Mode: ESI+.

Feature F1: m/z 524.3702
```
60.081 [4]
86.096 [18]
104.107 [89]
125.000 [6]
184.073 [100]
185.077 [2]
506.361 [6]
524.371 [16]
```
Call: Level 3: LPC 18:0 | C26H54NO7P | [M+H]+. Elutes at 4.7 min.
Peak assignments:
  86.096 C5H12N+
  104.107 C5H14NO+
  125.000 C2H6O4P+
  184.073 C5H15NO4P+
  506.361 C26H53NO6P+ (loss of H2O)
  524.371 precursor

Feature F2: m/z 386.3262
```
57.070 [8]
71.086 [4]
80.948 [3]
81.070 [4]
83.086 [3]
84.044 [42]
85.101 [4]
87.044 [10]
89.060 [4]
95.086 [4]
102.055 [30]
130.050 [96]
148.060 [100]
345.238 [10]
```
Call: Ion formula C22H44NO4+; adduct and structure open. Likely class: Carboxylic acids and derivatives. Estimated probability 0.98. Elutes at 4.8 min.
Peak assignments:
  57.070 C4H9+
  71.086 C5H11+
  84.044 C4H6NO+
  87.044 C4H7O2+
  102.055 C4H8NO2+
  130.050 C5H8NO3+
  148.060 C5H10NO4+

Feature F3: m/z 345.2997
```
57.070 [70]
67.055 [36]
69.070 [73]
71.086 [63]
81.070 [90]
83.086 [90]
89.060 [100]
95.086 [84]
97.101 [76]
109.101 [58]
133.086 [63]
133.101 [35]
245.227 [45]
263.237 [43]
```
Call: C20H41O4+; most likely C20H40O4 as [M+H]+. No structure assigned. Likely class: Fatty Acyls. Estimated probability 0.93. Elutes at 5.0 min.
Peak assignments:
  57.070 C4H9+
  67.055 C5H7+
  69.070 C5H9+
  71.086 C5H11+
  81.070 C6H9+
  83.086 C6H11+
  95.086 C7H11+
  97.101 C7H13+
  109.101 C8H13+
  133.101 C10H13+
  245.227 C18H29+
  263.237 C18H31O+ (loss of C2H10O3)

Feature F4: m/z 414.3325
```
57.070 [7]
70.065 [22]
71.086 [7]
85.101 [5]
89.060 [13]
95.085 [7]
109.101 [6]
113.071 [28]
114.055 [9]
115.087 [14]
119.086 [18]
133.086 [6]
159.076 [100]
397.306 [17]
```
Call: Putatively Citrulline-C16:0 (C22H43N3O4, [M+H]+): C(CCCCCCCCCC)CCCCC(=O)NC(CCCNC(N)=O)C(=O)O Branching and double-bond position are not determined by this spectrum. Elutes at 4.5 min.
Peak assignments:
  57.070 C4H9+
  70.065 C4H8N+
  71.086 C5H11+
  85.101 C6H13+
  95.085 C7H11+
  109.101 C8H13+
  113.071 C5H9N2O+
  114.055 C5H8NO2+
  115.087 C5H11N2O+
  119.086 C9H11+
  159.076 C6H11N2O3+
  397.306 C22H41N2O4+ (loss of NH3)

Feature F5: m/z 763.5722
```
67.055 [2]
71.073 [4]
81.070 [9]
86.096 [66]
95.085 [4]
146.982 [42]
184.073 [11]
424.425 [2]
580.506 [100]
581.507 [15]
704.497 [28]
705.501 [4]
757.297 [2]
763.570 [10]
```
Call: Lipid SM 37:3;O2 (C42H81N2O6P, [M+Na]+); chains and positions are not fixed. Estimated probability 0.97. Elutes at 5.6 min.
Peak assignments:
  81.070 C6H9+
  86.096 C5H12N+
  146.982 C2H5NaO4P+
  704.497 C39H72NNaO6P+ (loss of C3H9N)
  763.570 precursor

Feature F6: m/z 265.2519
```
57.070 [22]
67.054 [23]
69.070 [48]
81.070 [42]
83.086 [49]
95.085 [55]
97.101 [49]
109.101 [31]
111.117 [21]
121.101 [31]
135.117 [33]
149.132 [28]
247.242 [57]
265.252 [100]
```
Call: Ion formula C18H33O+; adduct and structure open. Likely class: Fatty Acyls. Estimated probability 1.00. Elutes at 4.7 min.
Peak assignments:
  57.070 C4H9+
  67.054 C5H7+
  69.070 C5H9+
  81.070 C6H9+
  83.086 C6H11+
  95.085 C7H11+
  97.101 C7H13+
  109.101 C8H13+
  111.117 C8H15+
  121.101 C9H13+
  135.117 C10H15+
  149.132 C11H17+
  247.242 C18H31+ (loss of H2O)
  265.252 precursor

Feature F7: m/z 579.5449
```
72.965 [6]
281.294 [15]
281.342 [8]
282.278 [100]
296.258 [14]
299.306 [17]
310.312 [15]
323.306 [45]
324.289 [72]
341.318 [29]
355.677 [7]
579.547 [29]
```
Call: C36H71N2O3+; most likely C36H70N2O3 as [M+H]+. No structure assigned. Likely class: Fatty Acyls. Estimated probability 0.96. Elutes at 6.6 min.
Possible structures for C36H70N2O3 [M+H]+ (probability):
  CCCCCCCCCCCCCCCC(=O)NCCN(C(C)=O)C(=O)CCCCCCCCCCCCCCC (in silico), p=0.22
  none of these, p=0.78
Peak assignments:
  281.294 C18H37N2+
  282.278 C18H36NO+
  296.258 C18H34NO2+
  299.306 C18H39N2O+
  310.312 C20H40NO+
  323.306 C20H39N2O+
  324.289 C20H38NO2+
  579.547 precursor

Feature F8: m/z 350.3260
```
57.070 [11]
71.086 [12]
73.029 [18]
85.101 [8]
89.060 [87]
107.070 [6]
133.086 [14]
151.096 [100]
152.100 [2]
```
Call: C19H44NO4+; most likely C19H40O4 as [M+NH4]+. No structure assigned. Likely class: Organooxygen compounds. Estimated probability 0.94. Elutes at 5.1 min.
Possible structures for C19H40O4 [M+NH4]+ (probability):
  2-[2-(2-tridecoxyethoxy)ethoxy]ethanol, CCCCCCCCCCCCCOCCOCCOCCO, p=0.50
  2-[2-(2-tridecan-2-yloxyethoxy)ethoxy]ethanol, CCCCCCCCCCCC(C)OCCOCCOCCO, p=0.09
  none of these, p=0.41
Peak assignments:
  57.070 C4H9+
  71.086 C5H11+
  73.029 C3H5O2+
  85.101 C6H13+
  107.070 C4H11O3+
  151.096 C6H15O4+

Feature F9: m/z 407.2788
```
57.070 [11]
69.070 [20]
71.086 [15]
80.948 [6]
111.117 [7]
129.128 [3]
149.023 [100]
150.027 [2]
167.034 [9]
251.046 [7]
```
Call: C24H39O5+; most likely C24H38O5 as [M+H]+. No structure assigned. Likely class: Benzene and substituted derivatives. Estimated probability 0.97. Elutes at 5.1 min.
Peak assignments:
  57.070 C4H9+
  69.070 C5H9+
  71.086 C5H11+
  111.117 C8H15+
  149.023 C8H5O3+
  167.034 C8H7O4+

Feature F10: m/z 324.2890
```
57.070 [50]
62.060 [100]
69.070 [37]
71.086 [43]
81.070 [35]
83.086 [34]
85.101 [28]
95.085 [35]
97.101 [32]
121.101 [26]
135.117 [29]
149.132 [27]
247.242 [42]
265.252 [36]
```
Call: Fragments are those of a N-acylethanolamine. Mass fits NAE 18:2, C20H37NO2, as [M+H]+. Elutes at 4.8 min.
Peak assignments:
  57.070 C4H9+
  62.060 C2H8NO+
  69.070 C5H9+
  71.086 C5H11+
  81.070 C6H9+
  83.086 C6H11+
  85.101 C6H13+
  95.085 C7H11+
  97.101 C7H13+
  121.101 C9H13+
  135.117 C10H15+
  149.132 C11H17+
  247.242 C18H31+ (loss of C2H7NO2)
  265.252 C18H33O+ (loss of C2H5NO)

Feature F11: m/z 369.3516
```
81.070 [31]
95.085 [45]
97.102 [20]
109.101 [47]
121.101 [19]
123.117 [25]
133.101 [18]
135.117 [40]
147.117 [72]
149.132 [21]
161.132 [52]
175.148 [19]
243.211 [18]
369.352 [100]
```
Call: Ion formula C27H45+; adduct and structure open. Likely class: Steroids and steroid derivatives. Estimated probability 1.00. Elutes at 6.5 min.
Peak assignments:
  81.070 C6H9+
  95.085 C7H11+
  97.102 C7H13+
  109.101 C8H13+
  121.101 C9H13+
  123.117 C9H15+
  133.101 C10H13+
  135.117 C10H15+
  147.117 C11H15+
  149.132 C11H17+
  161.132 C12H17+
  175.148 C13H19+
  243.211 C18H27+
  369.352 precursor

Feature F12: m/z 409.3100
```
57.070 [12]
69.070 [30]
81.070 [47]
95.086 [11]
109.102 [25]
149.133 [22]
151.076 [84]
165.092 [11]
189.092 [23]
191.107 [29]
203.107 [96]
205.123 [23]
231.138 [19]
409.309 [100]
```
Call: Ion formula C28H41O2+; adduct and structure open. Likely class: Prenol lipids. Estimated probability 0.99. Elutes at 6.1 min.
Possible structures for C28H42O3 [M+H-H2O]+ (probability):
  13'-Hydroxy-gamma-tocotrienol, CC(=CCCC(C)=CCCC(C)=CCCC1(C)CCc2cc(O)c(C)c(C)c2O1)CO, p=0.12
  none of these, p=0.88
Peak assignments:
  57.070 C4H9+
  69.070 C5H9+
  81.070 C6H9+
  95.086 C7H11+
  109.102 C8H13+
  149.133 C11H17+
  151.076 C9H11O2+
  165.092 C10H13O2+
  191.107 C12H15O2+
  203.107 C13H15O2+
  205.123 C13H17O2+
  231.138 C15H19O2+
  409.309 precursor

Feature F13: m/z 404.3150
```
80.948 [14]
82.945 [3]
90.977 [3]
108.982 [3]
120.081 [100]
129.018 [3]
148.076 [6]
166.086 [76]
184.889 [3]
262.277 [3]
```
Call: Ion formula C25H42NO3+; adduct and structure open. Likely class: Carboxylic acids and derivatives. Estimated probability 1.00. Elutes at 5.6 min.
Peak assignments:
  120.081 C8H10N+
  148.076 C9H10NO+
  166.086 C9H12NO2+

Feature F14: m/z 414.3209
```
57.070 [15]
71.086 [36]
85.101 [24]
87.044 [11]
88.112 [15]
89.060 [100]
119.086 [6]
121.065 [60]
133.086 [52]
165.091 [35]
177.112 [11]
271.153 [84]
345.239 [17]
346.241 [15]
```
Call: Ion formula C23H44NO5+; adduct and structure open. Estimated probability 1.00. Elutes at 4.8 min.
Peak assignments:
  57.070 C4H9+
  71.086 C5H11+
  85.101 C6H13+
  87.044 C4H7O2+
  119.086 C9H11+
  121.065 C8H9O+
  165.091 C10H13O2+
  271.153 C14H23O5+

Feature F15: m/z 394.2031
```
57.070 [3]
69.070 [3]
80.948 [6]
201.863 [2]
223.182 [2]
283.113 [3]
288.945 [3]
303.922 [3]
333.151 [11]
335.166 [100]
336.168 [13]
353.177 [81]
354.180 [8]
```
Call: Ion formula C15H33NNaO9+; adduct and structure open. This ion alone may not settle the call. Estimated probability 0.94. Elutes at 4.6 min.
Peak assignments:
  333.151 C13H26NaO8+ (loss of C2H7NO)
  335.166 C13H28NaO8+ (loss of C2H5NO)

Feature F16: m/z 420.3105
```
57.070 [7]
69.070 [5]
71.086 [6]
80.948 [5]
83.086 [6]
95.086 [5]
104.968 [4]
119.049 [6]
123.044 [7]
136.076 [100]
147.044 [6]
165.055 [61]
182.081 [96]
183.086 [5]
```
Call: Tyr-C16:0, C25H41NO4, [M+H]+, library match (level 2). SMILES CCCCCCCCCCCCCCCC(=O)NC(Cc1ccc(O)cc1)C(=O)O Chain isomers are possible. Compound class: Carboxylic acids and derivatives. Elutes at 5.0 min.
Peak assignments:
  57.070 C4H9+
  69.070 C5H9+
  71.086 C5H11+
  83.086 C6H11+
  95.086 C7H11+
  119.049 C8H7O+
  123.044 C7H7O2+
  136.076 C8H10NO+
  147.044 C9H7O2+
  165.055 C9H9O3+
  182.081 C9H12NO3+

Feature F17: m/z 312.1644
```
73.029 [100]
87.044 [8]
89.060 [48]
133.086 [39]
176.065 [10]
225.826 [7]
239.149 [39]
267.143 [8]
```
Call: Ion formula C12H26NO8+; adduct and structure open. Likely class: Carboxylic acids and derivatives. Estimated probability 0.97. Elutes at 7.0 min.
Peak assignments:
  73.029 C3H5O2+
  87.044 C4H7O2+
  89.060 C4H9O2+
  133.086 C6H13O3+
  239.149 C10H23O6+ (loss of C2H3NO2)
  267.143 C11H23O7+ (loss of CH3NO)

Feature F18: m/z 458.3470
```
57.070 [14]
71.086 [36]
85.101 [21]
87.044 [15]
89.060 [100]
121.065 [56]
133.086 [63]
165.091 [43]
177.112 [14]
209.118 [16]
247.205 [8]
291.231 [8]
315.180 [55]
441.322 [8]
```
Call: Ion formula C25H48NO6+; adduct and structure open. Likely class: Benzene and substituted derivatives. Estimated probability 1.00. Elutes at 4.8 min.
Peak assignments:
  57.070 C4H9+
  71.086 C5H11+
  85.101 C6H13+
  87.044 C4H7O2+
  121.065 C8H9O+
  165.091 C10H13O2+
  209.118 C12H17O3+
  247.205 C17H27O+
  315.180 C16H27O6+
  441.322 C25H45O6+ (loss of NH3)

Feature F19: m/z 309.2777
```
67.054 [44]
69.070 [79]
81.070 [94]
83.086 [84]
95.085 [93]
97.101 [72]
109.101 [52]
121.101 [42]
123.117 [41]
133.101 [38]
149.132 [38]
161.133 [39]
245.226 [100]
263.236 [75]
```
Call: C20H37O2+; most likely C20H36O2 as [M+H]+. No structure assigned. Likely class: Fatty Acyls. Estimated probability 0.70. Elutes at 5.4 min.
Peak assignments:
  67.054 C5H7+
  69.070 C5H9+
  81.070 C6H9+
  83.086 C6H11+
  95.085 C7H11+
  97.101 C7H13+
  109.101 C8H13+
  121.101 C9H13+
  123.117 C9H15+
  133.101 C10H13+
  149.132 C11H17+
  161.133 C12H17+
  245.226 C18H29+ (loss of C2H8O2)
  263.236 C18H31O+ (loss of C2H6O)

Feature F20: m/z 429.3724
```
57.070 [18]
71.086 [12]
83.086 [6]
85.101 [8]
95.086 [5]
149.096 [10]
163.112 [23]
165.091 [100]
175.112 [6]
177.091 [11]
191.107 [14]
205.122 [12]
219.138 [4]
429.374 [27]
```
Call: Ion formula C29H49O2+; adduct and structure open. Likely class: Prenol lipids. Estimated probability 0.99. Elutes at 6.5 min.
Peak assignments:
  57.070 C4H9+
  71.086 C5H11+
  83.086 C6H11+
  85.101 C6H13+
  95.086 C7H11+
  149.096 C10H13O+
  163.112 C11H15O+
  165.091 C10H13O2+
  175.112 C12H15O+
  177.091 C11H13O2+
  191.107 C12H15O2+
  205.122 C13H17O2+
  219.138 C14H19O2+
  429.374 precursor

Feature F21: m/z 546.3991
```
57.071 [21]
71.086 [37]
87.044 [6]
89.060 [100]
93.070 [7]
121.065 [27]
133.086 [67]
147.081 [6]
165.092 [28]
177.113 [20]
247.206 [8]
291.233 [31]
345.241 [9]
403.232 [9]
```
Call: C29H56NO8+; most likely C29H52O8 as [M+NH4]+. No structure assigned. Likely class: Phenol ethers. Estimated probability 0.97. Elutes at 4.8 min.
Possible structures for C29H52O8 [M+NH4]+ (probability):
  CCCCCCCCCc1ccc(OCCOCCOCCOCCOCCOCCOCCO)cc1, p=0.49
  CCCCCCC(C)(C)c1ccc(OCCOCCOCCOCCOCCOCCOCCO)cc1, p=0.06
  CCC(C)CCC(CC)c1ccc(OCCOCCOCCOCCOCCOCCOCCO)cc1, p=0.05
  CC(C)CCCCCCc1ccc(OCCOCCOCCOCCOCCOCCOCCO)cc1, p=0.03
  none of these, p=0.37
Peak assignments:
  57.071 C4H9+
  71.086 C5H11+
  87.044 C4H7O2+
  93.070 C7H9+
  121.065 C8H9O+
  147.081 C10H11O+
  165.092 C10H13O2+
  247.206 C17H27O+
  403.232 C20H35O8+

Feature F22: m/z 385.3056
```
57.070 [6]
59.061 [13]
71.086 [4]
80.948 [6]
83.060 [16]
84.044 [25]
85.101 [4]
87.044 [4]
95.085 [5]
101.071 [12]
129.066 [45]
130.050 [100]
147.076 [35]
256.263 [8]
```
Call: [M+H]+, C21H40N2O4, CCCCCCCCCCCCCCCC(=O)NC(CCC(N)=O)C(=O)O, Gln-C16:0 [level 2] Chain isomers are possible. Elutes at 4.6 min.
Peak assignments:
  83.060 C4H7N2+
  84.044 C4H6NO+
  85.101 C6H13+
  95.085 C7H11+
  101.071 C4H9N2O+
  129.066 C5H9N2O2+
  130.050 C5H8NO3+
  147.076 C5H11N2O3+
  256.263 C16H34NO+

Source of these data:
Source given for the study: environmental samples
Instrument: Q Exactive
Preparation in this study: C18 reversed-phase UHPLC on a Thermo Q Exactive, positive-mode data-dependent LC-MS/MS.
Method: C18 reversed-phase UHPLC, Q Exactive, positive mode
Dataset: EMP 500 Metabolomics
